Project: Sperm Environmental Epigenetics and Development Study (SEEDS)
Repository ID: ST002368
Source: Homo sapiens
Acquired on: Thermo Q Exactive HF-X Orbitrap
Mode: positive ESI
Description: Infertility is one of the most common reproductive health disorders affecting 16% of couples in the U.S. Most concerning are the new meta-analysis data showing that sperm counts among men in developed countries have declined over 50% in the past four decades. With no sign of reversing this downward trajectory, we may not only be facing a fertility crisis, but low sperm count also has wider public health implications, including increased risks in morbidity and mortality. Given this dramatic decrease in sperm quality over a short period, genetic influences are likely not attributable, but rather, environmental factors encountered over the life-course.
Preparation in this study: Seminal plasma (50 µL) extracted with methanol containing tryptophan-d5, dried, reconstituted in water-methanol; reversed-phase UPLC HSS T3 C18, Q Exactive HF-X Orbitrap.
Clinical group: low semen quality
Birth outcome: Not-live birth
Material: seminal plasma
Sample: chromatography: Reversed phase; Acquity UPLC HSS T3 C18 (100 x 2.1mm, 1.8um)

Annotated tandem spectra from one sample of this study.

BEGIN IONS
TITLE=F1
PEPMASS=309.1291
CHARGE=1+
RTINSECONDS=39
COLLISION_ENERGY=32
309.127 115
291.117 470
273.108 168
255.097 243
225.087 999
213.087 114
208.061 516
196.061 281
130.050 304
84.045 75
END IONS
Ion C11H21N2O8+, likely [M+H]+ of C11H20N2O8; structure open. Class: Carboxylic acids and derivatives.
Annotated peaks: m/z 309.127 C11H21N2O8+ (precursor); m/z 273.108 C11H17N2O6+; m/z 255.097 C11H15N2O5+; m/z 225.087 C10H13N2O4+; m/z 213.087 C9H13N2O4+; m/z 208.061 C10H10NO4+; m/z 196.061 C9H10NO4+; m/z 130.050 C5H8NO3+; m/z 84.045 C4H6NO+
Structure candidates for C11H20N2O8 [M+H]+, most likely first: 11% NC(=O)CCC(NCC(=O)C(O)C(O)C(O)CO)C(=O)O; 11% NC(=O)CCC(NC(C=O)C(O)C(O)C(O)CO)C(=O)O (in silico); 4% NC(CCC(=O)NC(C=O)C(O)C(O)C(O)CO)C(=O)O; 74% none of these

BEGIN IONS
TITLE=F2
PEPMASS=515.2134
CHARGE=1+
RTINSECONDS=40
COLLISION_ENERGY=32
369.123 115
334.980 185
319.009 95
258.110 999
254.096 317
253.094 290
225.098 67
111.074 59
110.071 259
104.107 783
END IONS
The ion is C16H41N2O12P2+. Class: Glycerophospholipids.
Annotated peaks: m/z 369.123 C14H27O7P2+; m/z 258.110 C8H21NO6P+; m/z 253.094 C8H18N2O5P+; m/z 225.098 C8H17O7+; m/z 104.107 C5H14NO+

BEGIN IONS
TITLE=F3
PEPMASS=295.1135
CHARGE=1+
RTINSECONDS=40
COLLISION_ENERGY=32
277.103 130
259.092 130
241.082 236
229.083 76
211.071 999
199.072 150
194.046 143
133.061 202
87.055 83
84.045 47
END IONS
Ion C10H19N2O8+, likely [M+H]+ of C10H18N2O8; structure open.
Annotated peaks: m/z 277.103 C10H17N2O7+; m/z 241.082 C10H13N2O5+; m/z 211.071 C9H11N2O4+; m/z 199.072 C8H11N2O4+; m/z 194.046 C9H8NO4+; m/z 133.061 C4H9N2O3+; m/z 87.055 C3H7N2O+; m/z 84.045 C4H6NO+
Structure candidates for C10H18N2O8 [M+H]+, most likely first: 13% NC(=O)CC(NC(C=O)C(O)C(O)C(O)CO)C(=O)O (in silico); 6% Fructose-asparagine, NC(=O)CC(NCC(=O)C(O)C(O)C(O)CO)C(=O)O; 5% NC(=O)CC(N)C(=O)OC(C=O)C(O)C(O)C(O)CO; 76% none of these

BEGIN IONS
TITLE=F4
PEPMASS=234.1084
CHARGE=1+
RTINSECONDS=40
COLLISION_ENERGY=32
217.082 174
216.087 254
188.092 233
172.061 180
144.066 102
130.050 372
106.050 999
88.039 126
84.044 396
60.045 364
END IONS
Ion C8H16N3O5+, likely [M+H]+ of C8H15N3O5; structure open.
Annotated peaks: m/z 217.082 C8H13N2O5+; m/z 172.061 C7H10NO4+; m/z 144.066 C6H10NO3+; m/z 130.050 C5H8NO3+; m/z 106.050 C3H8NO3+; m/z 88.039 C3H6NO2+; m/z 84.044 C4H6NO+; m/z 60.045 C2H6NO+

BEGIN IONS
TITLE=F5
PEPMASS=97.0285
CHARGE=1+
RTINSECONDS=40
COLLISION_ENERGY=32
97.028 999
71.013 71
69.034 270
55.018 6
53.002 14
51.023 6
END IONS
The ion is C5H5O2+.
Annotated peaks: m/z 97.028 C5H5O2+ (precursor); m/z 71.013 C3H3O2+; m/z 69.034 C4H5O+; m/z 53.002 C3HO+

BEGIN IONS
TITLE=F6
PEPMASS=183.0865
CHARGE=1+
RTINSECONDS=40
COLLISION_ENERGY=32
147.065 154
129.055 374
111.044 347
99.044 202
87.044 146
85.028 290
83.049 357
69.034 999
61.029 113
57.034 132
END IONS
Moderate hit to Mannitol, C(O)C(O)C(O)C(O)C(O)CO; C6H14O6 as [M+H]+. The formula is firmer than the structure.
Annotated peaks: m/z 147.065 C6H11O4+; m/z 129.055 C6H9O3+; m/z 111.044 C6H7O2+; m/z 99.044 C5H7O2+; m/z 87.044 C4H7O2+; m/z 85.028 C4H5O2+; m/z 83.049 C5H7O+; m/z 69.034 C4H5O+; m/z 61.029 C2H5O2+; m/z 57.034 C3H5O+

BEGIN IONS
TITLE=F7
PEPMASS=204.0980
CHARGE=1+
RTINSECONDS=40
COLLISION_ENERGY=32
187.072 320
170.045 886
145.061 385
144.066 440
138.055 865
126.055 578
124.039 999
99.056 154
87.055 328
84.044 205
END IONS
Ion C7H14N3O4+, likely [M+H]+ of C7H13N3O4; structure open.
Annotated peaks: m/z 187.072 C7H11N2O4+; m/z 145.061 C5H9N2O3+; m/z 144.066 C6H10NO3+; m/z 126.055 C6H8NO2+; m/z 124.039 C6H6NO2+; m/z 99.056 C4H7N2O+; m/z 87.055 C3H7N2O+; m/z 84.044 C4H6NO+
Structure candidates for C7H13N3O4 [M+H]+, most likely first: 53% Asn-Ala, CC(NC(=O)C(N)CC(N)=O)C(=O)O; 47% none of these

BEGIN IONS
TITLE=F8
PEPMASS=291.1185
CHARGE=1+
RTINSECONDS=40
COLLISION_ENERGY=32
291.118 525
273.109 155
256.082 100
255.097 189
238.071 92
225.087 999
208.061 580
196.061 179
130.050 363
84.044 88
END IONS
The ion is C11H19N2O7+.
Annotated peaks: m/z 291.118 C11H19N2O7+ (precursor); m/z 273.109 C11H17N2O6+; m/z 256.082 C11H14NO6+; m/z 255.097 C11H15N2O5+; m/z 238.071 C11H12NO5+; m/z 225.087 C10H13N2O4+; m/z 208.061 C10H10NO4+; m/z 196.061 C9H10NO4+; m/z 130.050 C5H8NO3+; m/z 84.044 C4H6NO+

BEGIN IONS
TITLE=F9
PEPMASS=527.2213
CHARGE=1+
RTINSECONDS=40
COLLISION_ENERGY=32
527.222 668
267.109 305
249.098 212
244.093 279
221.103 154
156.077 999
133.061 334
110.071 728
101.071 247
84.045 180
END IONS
Ion C20H31N8O9+, likely [M+H]+ of C20H30N8O9; structure open. Class: Polypeptides.
Annotated peaks: m/z 527.222 C20H31N8O9+ (precursor); m/z 267.109 C11H15N4O4+; m/z 249.098 C11H13N4O3+; m/z 244.093 C9H14N3O5+; m/z 221.103 C10H13N4O2+; m/z 156.077 C6H10N3O2+; m/z 133.061 C4H9N2O3+; m/z 110.071 C5H8N3+; m/z 101.071 C4H9N2O+; m/z 84.045 C4H6NO+
Structure candidates for C20H30N8O9 [M+H]+, most likely first: 18% NC(=O)CCC(NC(=O)C(N)CC(=O)O)C(=O)NC(CCC(N)=O)C(=O)NC(Cc1cnc[nH]1)C(=O)O (in silico); 82% none of these

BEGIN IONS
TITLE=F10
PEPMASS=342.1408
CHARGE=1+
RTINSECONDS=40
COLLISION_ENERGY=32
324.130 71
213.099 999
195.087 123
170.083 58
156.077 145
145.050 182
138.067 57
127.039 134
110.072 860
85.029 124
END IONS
Ion C13H20N5O6+, likely [M+H]+ of C13H19N5O6; structure open.
Annotated peaks: m/z 324.130 C13H18N5O5+; m/z 213.099 C8H13N4O3+; m/z 156.077 C6H10N3O2+; m/z 145.050 C6H9O4+; m/z 138.067 C6H8N3O+; m/z 127.039 C6H7O3+; m/z 110.072 C5H8N3+; m/z 85.029 C4H5O2+
Structure candidates for C13H19N5O6 [M+H]+, most likely first: 22% NC(CCC(=O)NC(Cc1cnc[nH]1)C(=O)NCC(=O)O)C(=O)O (in silico); 78% none of these

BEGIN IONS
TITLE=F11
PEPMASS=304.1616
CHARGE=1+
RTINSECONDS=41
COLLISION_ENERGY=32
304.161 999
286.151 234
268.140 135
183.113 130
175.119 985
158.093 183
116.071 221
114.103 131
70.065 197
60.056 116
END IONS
The ion is C11H22N5O5+. Class: Carboxylic acids and derivatives.
Annotated peaks: m/z 304.161 C11H22N5O5+ (precursor); m/z 286.151 C11H20N5O4+; m/z 268.140 C11H18N5O3+; m/z 183.113 C9H15N2O2+; m/z 175.119 C6H15N4O2+; m/z 158.093 C6H12N3O2+; m/z 116.071 C5H10NO2+; m/z 114.103 C5H12N3+; m/z 70.065 C4H8N+

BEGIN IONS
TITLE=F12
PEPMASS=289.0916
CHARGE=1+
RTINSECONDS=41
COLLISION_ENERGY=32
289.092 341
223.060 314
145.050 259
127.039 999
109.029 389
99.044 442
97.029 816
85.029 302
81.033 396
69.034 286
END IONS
The ion is C12H17O8+.
Annotated peaks: m/z 289.092 C12H17O8+ (precursor); m/z 223.060 C11H11O5+; m/z 145.050 C6H9O4+; m/z 127.039 C6H7O3+; m/z 109.029 C6H5O2+; m/z 99.044 C5H7O2+; m/z 97.029 C5H5O2+; m/z 85.029 C4H5O2+; m/z 81.033 C5H5O+; m/z 69.034 C4H5O+

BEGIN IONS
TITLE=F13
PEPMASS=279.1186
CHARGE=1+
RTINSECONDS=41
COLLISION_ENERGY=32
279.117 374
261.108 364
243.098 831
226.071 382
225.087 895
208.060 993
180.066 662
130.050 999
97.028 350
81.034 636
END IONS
Ion C10H19N2O7+, likely [M+H]+ of C10H18N2O7; structure open. Class: Carboxylic acids and derivatives.
Annotated peaks: m/z 279.117 C10H19N2O7+ (precursor); m/z 261.108 C10H17N2O6+; m/z 243.098 C10H15N2O5+; m/z 226.071 C10H12NO5+; m/z 225.087 C10H13N2O4+; m/z 208.060 C10H10NO4+; m/z 180.066 C9H10NO3+; m/z 130.050 C5H8NO3+; m/z 97.028 C5H5O2+; m/z 81.034 C5H5O+

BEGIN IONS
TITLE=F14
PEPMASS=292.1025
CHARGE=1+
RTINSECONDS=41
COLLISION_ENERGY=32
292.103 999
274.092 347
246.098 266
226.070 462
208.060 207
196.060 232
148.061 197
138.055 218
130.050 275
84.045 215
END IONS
The ion is C11H18NO8+. Class: Carboxylic acids and derivatives.
Annotated peaks: m/z 292.103 C11H18NO8+ (precursor); m/z 274.092 C11H16NO7+; m/z 246.098 C10H16NO6+; m/z 226.070 C10H12NO5+; m/z 208.060 C10H10NO4+; m/z 196.060 C9H10NO4+; m/z 148.061 C5H10NO4+; m/z 138.055 C7H8NO2+; m/z 130.050 C5H8NO3+; m/z 84.045 C4H6NO+

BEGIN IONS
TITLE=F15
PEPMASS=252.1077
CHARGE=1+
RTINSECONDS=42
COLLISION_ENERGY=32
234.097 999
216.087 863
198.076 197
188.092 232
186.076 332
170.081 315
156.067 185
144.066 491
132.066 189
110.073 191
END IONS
C9H17NO7, [M+H]+: CC(NC(C=O)C(O)C(O)C(O)CO)C(=O)O or an isomer (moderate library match).
Annotated peaks: m/z 234.097 C9H16NO6+; m/z 216.087 C9H14NO5+; m/z 198.076 C9H12NO4+; m/z 188.092 C8H14NO4+; m/z 170.081 C8H12NO3+; m/z 156.067 C7H10NO3+; m/z 144.066 C6H10NO3+; m/z 132.066 C5H10NO3+

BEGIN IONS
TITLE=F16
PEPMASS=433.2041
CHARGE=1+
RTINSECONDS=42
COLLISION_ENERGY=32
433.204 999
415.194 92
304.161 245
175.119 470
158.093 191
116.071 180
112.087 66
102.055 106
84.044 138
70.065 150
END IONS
Ion C16H29N6O8+, likely [M+H]+ of C16H28N6O8; structure open.
Annotated peaks: m/z 433.204 C16H29N6O8+ (precursor); m/z 415.194 C16H27N6O7+; m/z 304.161 C11H22N5O5+; m/z 175.119 C6H15N4O2+; m/z 158.093 C6H12N3O2+; m/z 116.071 C5H10NO2+; m/z 112.087 C5H10N3+; m/z 102.055 C4H8NO2+; m/z 84.044 C4H6NO+; m/z 70.065 C4H8N+
Structure candidates for C16H28N6O8 [M+H]+, most likely first: 43% glutamylglutamylarginine, NC(N)=NCCCC(NC(=O)C(CCC(=O)O)NC(=O)C(N)CCC(=O)O)C(=O)O; 57% none of these

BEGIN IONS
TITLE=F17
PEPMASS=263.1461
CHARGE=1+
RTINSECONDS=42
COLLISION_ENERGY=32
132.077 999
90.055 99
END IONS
The ion is C8H19N6O4+.
Annotated peaks: m/z 132.077 C4H10N3O2+; m/z 90.055 C3H8NO2+

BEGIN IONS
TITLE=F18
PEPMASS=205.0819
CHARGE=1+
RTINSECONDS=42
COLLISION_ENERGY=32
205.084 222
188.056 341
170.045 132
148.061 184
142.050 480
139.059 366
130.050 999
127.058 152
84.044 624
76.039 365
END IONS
Ion C7H13N2O5+, likely [M+H]+ of C7H12N2O5; structure open. Class: Carboxylic acids and derivatives.
Annotated peaks: m/z 205.084 C7H13N2O5+ (precursor); m/z 188.056 C7H10NO5+; m/z 170.045 C7H8NO4+; m/z 148.061 C5H10NO4+; m/z 142.050 C6H8NO3+; m/z 130.050 C5H8NO3+; m/z 84.044 C4H6NO+; m/z 76.039 C2H6NO2+
Structure candidates for C7H12N2O5 [M+H]+, most likely first: 24% Glutamylglycine, NC(CCC(=O)NCC(=O)O)C(=O)O; 9% glycyl-glutamate, NCC(=O)NC(CCC(=O)O)C(=O)O; 67% none of these

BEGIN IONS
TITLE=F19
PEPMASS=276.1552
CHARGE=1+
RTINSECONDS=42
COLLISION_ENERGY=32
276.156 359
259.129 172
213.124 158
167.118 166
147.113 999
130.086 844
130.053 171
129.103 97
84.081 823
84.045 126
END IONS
Level 2: C11H21N3O5 | [M+H]+ | NC(CCCCNC(=O)CCC(N)C(=O)O)C(=O)O.
Annotated peaks: m/z 276.156 C11H22N3O5+ (precursor); m/z 259.129 C11H19N2O5+; m/z 213.124 C10H17N2O3+; m/z 167.118 C9H15N2O+; m/z 147.113 C6H15N2O2+ (piece *NCCCCC(N)C(=O)O); m/z 130.086 C6H12NO2+ (piece *CCCCC(N)C(=O)O); m/z 130.053 C8H6N2+•; m/z 129.103 C6H13N2O+; m/z 84.081 C5H10N+; m/z 84.045 C4H6NO+

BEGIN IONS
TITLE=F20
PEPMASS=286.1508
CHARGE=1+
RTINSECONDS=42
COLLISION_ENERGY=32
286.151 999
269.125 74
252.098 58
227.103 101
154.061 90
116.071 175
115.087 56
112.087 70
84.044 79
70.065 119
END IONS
The ion is C11H20N5O4+.
Annotated peaks: m/z 286.151 C11H20N5O4+ (precursor); m/z 269.125 C11H17N4O4+; m/z 227.103 C10H15N2O4+; m/z 154.061 C6H8N3O2+; m/z 116.071 C5H10NO2+; m/z 115.087 C5H11N2O+; m/z 112.087 C5H10N3+; m/z 84.044 C4H6NO+; m/z 70.065 C4H8N+

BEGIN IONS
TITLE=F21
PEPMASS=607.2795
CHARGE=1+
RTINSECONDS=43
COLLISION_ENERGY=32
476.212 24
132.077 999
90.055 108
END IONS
Unknown.

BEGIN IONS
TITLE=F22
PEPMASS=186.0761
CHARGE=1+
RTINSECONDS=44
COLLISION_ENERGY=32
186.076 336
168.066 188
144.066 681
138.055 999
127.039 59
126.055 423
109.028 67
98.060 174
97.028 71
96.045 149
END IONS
The ion is C8H12NO4+. Class: Organooxygen compounds. May be an in-source fragment.
Annotated peaks: m/z 186.076 C8H12NO4+ (precursor); m/z 168.066 C8H10NO3+; m/z 144.066 C6H10NO3+; m/z 138.055 C7H8NO2+; m/z 127.039 C6H7O3+; m/z 126.055 C6H8NO2+; m/z 109.028 C6H5O2+; m/z 98.060 C5H8NO+; m/z 97.028 C5H5O2+; m/z 96.045 C5H6NO+

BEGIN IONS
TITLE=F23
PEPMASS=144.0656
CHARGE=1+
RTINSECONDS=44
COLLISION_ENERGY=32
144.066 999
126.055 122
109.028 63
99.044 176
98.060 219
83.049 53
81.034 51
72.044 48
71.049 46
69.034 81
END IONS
The ion is C6H10NO3+. May be an in-source fragment.
Annotated peaks: m/z 144.066 C6H10NO3+ (precursor); m/z 126.055 C6H8NO2+; m/z 109.028 C6H5O2+; m/z 99.044 C5H7O2+; m/z 98.060 C5H8NO+; m/z 83.049 C5H7O+; m/z 81.034 C5H5O+; m/z 72.044 C3H6NO+; m/z 71.049 C4H7O+; m/z 69.034 C4H5O+

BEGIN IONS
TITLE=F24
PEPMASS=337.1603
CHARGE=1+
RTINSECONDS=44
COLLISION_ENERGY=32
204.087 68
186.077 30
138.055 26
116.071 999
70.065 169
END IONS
Ion formula probably C13H25N2O8+.
Annotated peaks: m/z 204.087 C8H14NO5+; m/z 116.071 C5H10NO2+; m/z 70.065 C4H8N+
Structure candidates for C13H24N2O8 [M+H]+, most likely first: 43% CC(=O)NC1C(O)OC(CO)C(O)C1OC(C)CNCC(=O)O; 57% none of these

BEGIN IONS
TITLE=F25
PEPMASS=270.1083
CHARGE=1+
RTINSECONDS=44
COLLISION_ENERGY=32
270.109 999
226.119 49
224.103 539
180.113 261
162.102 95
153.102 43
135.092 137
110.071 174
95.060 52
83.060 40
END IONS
Ion C11H16N3O5+, likely [M+H]+ of C11H15N3O5; structure open. Class: Carboxylic acids and derivatives.
Annotated peaks: m/z 270.109 C11H16N3O5+ (precursor); m/z 226.119 C10H16N3O3+; m/z 224.103 C10H14N3O3+; m/z 180.113 C9H14N3O+; m/z 162.102 C9H12N3+; m/z 153.102 C8H13N2O+; m/z 135.092 C8H11N2+; m/z 110.071 C5H8N3+; m/z 95.060 C5H7N2+; m/z 83.060 C4H7N2+

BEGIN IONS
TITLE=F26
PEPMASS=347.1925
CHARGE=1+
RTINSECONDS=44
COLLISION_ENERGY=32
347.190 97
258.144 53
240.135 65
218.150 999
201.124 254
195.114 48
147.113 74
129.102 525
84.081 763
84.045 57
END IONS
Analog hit: a known compound | NC(CCCCNC(=O)CCC(N)C(=O)O)C(=O)O | [M+H]+ | delta +71.0371 | +C3H5NO. Ion C14H27N4O6+, neutral C14H26N4O6. The scaffold is a hypothesis.
Annotated peaks: m/z 347.190 C14H27N4O6+ (precursor); m/z 258.144 C11H20N3O4+; m/z 240.135 C11H18N3O3+; m/z 218.150 C9H20N3O3+; m/z 201.124 C9H17N2O3+; m/z 195.114 C10H15N2O2+; m/z 147.113 C6H15N2O2+; m/z 129.102 C6H13N2O+; m/z 84.081 C5H10N+; m/z 84.045 C4H6NO+

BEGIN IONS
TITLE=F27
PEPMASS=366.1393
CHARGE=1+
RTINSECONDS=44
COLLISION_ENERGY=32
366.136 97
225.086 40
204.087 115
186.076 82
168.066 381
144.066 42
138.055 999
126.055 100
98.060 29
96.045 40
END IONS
Gal.beta.1-4GlcNAc, C14H25NO11, [M+H-H2O]+, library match (level 2). SMILES CC(=O)NC1C(O)OC(CO)C(OC2OC(CO)C(O)C(O)C2O)C1O The isomer Glycan Lacto-N-biose (CC(=O)NC1C(O)OC(CO)C(O)C1OC1OC(CO)C(O)C(O)C1O) fits about as well.
Annotated peaks: m/z 366.136 C14H24NO10+ (precursor); m/z 204.087 C8H14NO5+; m/z 186.076 C8H12NO4+; m/z 168.066 C8H10NO3+; m/z 144.066 C6H10NO3+; m/z 138.055 C7H8NO2+; m/z 126.055 C6H8NO2+

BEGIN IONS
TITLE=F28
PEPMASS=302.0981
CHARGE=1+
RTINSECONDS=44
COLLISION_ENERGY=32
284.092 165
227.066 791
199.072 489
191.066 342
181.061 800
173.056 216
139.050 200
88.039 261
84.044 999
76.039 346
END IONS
The ion is C11H16N3O7+.
Annotated peaks: m/z 227.066 C9H11N2O5+; m/z 199.072 C8H11N2O4+; m/z 191.066 C6H11N2O5+; m/z 181.061 C8H9N2O3+; m/z 173.056 C6H9N2O4+; m/z 139.050 C6H7N2O2+; m/z 88.039 C3H6NO2+; m/z 84.044 C4H6NO+; m/z 76.039 C2H6NO2+

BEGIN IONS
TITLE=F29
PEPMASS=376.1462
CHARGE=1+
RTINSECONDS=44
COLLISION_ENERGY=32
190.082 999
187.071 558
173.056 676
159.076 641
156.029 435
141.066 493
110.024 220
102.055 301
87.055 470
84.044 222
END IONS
Ion C13H22N5O8+, likely [M+H]+ of C13H21N5O8; structure open.
Annotated peaks: m/z 190.082 C6H12N3O4+; m/z 187.071 C7H11N2O4+; m/z 173.056 C6H9N2O4+; m/z 159.076 C6H11N2O3+; m/z 156.029 C6H6NO4+; m/z 141.066 C6H9N2O2+; m/z 110.024 C5H4NO2+; m/z 102.055 C4H8NO2+; m/z 87.055 C3H7N2O+; m/z 84.044 C4H6NO+
Structure candidates for C13H21N5O8 [M+H]+, most likely first: 18% NCC(=O)NC(CCC(=O)O)C(=O)NC(CC(N)=O)C(=O)NCC(=O)O (in silico); 82% none of these

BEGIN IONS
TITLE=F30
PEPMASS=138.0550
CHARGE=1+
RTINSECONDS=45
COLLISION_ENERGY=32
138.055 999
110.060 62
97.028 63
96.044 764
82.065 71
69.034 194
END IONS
The ion is C7H8NO2+.
Annotated peaks: m/z 138.055 C7H8NO2+ (precursor); m/z 110.060 C6H8NO+; m/z 97.028 C5H5O2+; m/z 96.044 C5H6NO+; m/z 82.065 C5H8N+; m/z 69.034 C4H5O+

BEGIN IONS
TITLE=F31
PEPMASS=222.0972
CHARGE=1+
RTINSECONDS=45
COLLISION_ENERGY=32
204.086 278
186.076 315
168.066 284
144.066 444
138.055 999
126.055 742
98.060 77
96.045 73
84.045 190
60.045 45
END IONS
Level 2: N-acetylglucosamine | C8H15NO6 | [M+H]+ | C1(O)OC(CO)C(O)C(O)C1N=C(C)O Ambiguous: N-Acetyl-D-Mannosamine (CC(O)=NC(C=O)C(O)C(O)C(O)CO) fits too.
Annotated peaks: m/z 204.086 C8H14NO5+; m/z 186.076 C8H12NO4+; m/z 168.066 C8H10NO3+; m/z 144.066 C6H10NO3+; m/z 138.055 C7H8NO2+; m/z 126.055 C6H8NO2+; m/z 98.060 C5H8NO+; m/z 96.045 C5H6NO+; m/z 84.045 C4H6NO+; m/z 60.045 C2H6NO+

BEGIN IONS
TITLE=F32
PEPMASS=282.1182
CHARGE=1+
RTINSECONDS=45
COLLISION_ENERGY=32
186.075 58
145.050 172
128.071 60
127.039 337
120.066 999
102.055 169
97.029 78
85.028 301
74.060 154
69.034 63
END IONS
Ion C10H20NO8+, likely [M+H]+ of C10H19NO8; structure open.
Annotated peaks: m/z 145.050 C6H9O4+; m/z 128.071 C6H10NO2+; m/z 127.039 C6H7O3+; m/z 120.066 C4H10NO3+; m/z 102.055 C4H8NO2+; m/z 97.029 C5H5O2+; m/z 85.028 C4H5O2+; m/z 74.060 C3H8NO+; m/z 69.034 C4H5O+
Structure candidates for C10H19NO8 [M+H]+, most likely first: 18% CC(O)C(NC1(CO)OC(CO)C(O)C1O)C(=O)O; 15% CC(O)C(NC1OC(CO)C(O)C(O)C1O)C(=O)O; 6% CC(OCC1OC(O)C(O)C(O)C1O)C(N)C(=O)O; 5% O-(alpha-mannosyl)-threonine, CC(OC1OC(CO)C(O)C(O)C1O)C(N)C(=O)O; 56% none of these

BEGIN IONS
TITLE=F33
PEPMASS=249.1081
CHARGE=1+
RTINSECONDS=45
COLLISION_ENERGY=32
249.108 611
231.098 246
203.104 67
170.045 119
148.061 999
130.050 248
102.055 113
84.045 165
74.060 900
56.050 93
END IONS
The ion is C9H17N2O6+.
Annotated peaks: m/z 249.108 C9H17N2O6+ (precursor); m/z 231.098 C9H15N2O5+; m/z 203.104 C8H15N2O4+; m/z 170.045 C7H8NO4+; m/z 148.061 C5H10NO4+; m/z 130.050 C5H8NO3+; m/z 102.055 C4H8NO2+; m/z 84.045 C4H6NO+; m/z 74.060 C3H8NO+; m/z 56.050 C3H6N+

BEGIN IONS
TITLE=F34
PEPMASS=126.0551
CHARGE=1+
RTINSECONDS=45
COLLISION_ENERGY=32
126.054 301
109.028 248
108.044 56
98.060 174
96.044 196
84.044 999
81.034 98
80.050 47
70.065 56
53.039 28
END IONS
The ion is C6H8NO2+. May be an in-source fragment. Possibly an in-source product of F31.
Annotated peaks: m/z 126.054 C6H8NO2+ (precursor); m/z 109.028 C6H5O2+; m/z 108.044 C6H6NO+; m/z 98.060 C5H8NO+; m/z 96.044 C5H6NO+; m/z 84.044 C4H6NO+; m/z 81.034 C5H5O+; m/z 80.050 C5H6N+; m/z 70.065 C4H8N+

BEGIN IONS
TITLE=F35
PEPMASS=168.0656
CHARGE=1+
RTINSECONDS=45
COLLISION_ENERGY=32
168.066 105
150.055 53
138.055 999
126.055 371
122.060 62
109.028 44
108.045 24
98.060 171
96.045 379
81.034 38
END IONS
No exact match. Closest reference: N-acetylglucosamine, CC(O)=NC1C(O)OC(CO)C(O)C1O ([M+H-2H2O]+ 186.0761), shifted by -18.0106 (-H2O). That gives C8H10NO3+. The formula is firmer than the structure. Co-elutes with F31, which gives this ion as a fragment: possibly formed in the source.
Annotated peaks: m/z 168.066 C8H10NO3+ (precursor); m/z 150.055 C8H8NO2+; m/z 138.055 C7H8NO2+; m/z 126.055 C6H8NO2+; m/z 109.028 C6H5O2+; m/z 108.045 C6H6NO+; m/z 98.060 C5H8NO+; m/z 96.045 C5H6NO+; m/z 81.034 C5H5O+

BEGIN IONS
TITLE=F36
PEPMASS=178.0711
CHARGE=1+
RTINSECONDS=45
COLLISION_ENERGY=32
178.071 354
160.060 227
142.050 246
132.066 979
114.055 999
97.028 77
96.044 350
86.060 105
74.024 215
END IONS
The ion is C6H12NO5+. Class: Carboxylic acids and derivatives.
Annotated peaks: m/z 178.071 C6H12NO5+ (precursor); m/z 160.060 C6H10NO4+; m/z 142.050 C6H8NO3+; m/z 132.066 C5H10NO3+; m/z 114.055 C5H8NO2+; m/z 97.028 C5H5O2+; m/z 96.044 C5H6NO+; m/z 86.060 C4H8NO+; m/z 74.024 C2H4NO2+

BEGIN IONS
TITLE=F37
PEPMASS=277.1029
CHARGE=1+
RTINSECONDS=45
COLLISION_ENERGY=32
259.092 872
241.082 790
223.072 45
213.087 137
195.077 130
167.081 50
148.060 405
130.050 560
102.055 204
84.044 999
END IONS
The ion is C10H17N2O7+.
Annotated peaks: m/z 259.092 C10H15N2O6+; m/z 241.082 C10H13N2O5+; m/z 223.072 C10H11N2O4+; m/z 213.087 C9H13N2O4+; m/z 195.077 C9H11N2O3+; m/z 167.081 C8H11N2O2+; m/z 148.060 C5H10NO4+; m/z 130.050 C5H8NO3+; m/z 102.055 C4H8NO2+; m/z 84.044 C4H6NO+

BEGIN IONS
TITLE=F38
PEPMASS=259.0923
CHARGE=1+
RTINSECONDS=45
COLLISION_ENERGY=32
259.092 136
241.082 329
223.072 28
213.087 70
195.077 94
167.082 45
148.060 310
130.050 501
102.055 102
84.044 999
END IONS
The ion is C10H15N2O6+. May be an in-source fragment of F37.
Annotated peaks: m/z 259.092 C10H15N2O6+ (precursor); m/z 241.082 C10H13N2O5+; m/z 213.087 C9H13N2O4+; m/z 195.077 C9H11N2O3+; m/z 167.082 C8H11N2O2+; m/z 148.060 C5H10NO4+; m/z 130.050 C5H8NO3+; m/z 102.055 C4H8NO2+; m/z 84.044 C4H6NO+
